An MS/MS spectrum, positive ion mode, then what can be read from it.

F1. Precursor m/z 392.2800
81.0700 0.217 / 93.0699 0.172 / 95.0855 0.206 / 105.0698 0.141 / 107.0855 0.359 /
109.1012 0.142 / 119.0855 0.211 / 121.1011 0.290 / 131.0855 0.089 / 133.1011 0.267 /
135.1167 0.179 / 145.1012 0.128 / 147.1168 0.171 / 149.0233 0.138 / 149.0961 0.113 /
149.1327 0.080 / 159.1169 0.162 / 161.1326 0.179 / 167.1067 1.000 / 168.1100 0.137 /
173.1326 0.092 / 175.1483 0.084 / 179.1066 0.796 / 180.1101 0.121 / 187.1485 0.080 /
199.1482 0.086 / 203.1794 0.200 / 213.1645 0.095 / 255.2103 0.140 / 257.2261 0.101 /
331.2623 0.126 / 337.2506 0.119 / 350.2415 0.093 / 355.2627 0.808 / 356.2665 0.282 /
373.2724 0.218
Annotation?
Composition C23H38NO4+; not identified further. Class: Steroids and steroid derivatives. Confidence 0.96. Retention 3.7 min.
Peak formulas, by exact mass: 81.0700: C6H9+ | 93.0699: C7H9+ | 95.0855: C7H11+ | 105.0698: C8H9+ | 107.0855: C8H11+ | 109.1012: C8H13+ | 119.0855: C9H11+ | 131.0855: C10H11+ | 133.1011: C10H13+ | 135.1167: C10H15+ | 145.1012: C11H13+ | 147.1168: C11H15+ | 149.0233: C8H5O3+ | 149.0961: C10H13O+ | 149.1327: C11H17+ | 159.1169: C12H15+ | 161.1326: C12H17+ | 167.1067: C10H15O2+ | 173.1326: C13H17+ | 175.1483: C13H19+ | 179.1066: C11H15O2+ | 187.1485: C14H19+ | 199.1482: C15H19+ | 203.1794: C15H23+ | 213.1645: C16H21+ | 255.2103: C19H27+ | 257.2261: C19H29+ | 331.2623: C22H35O2+ (CH3NO2 lost)

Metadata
Sample origin: Rattus norvegicus
Acquired on: Q Exactive
Run details: material: feces
Title: ONR RatStudy
Accession: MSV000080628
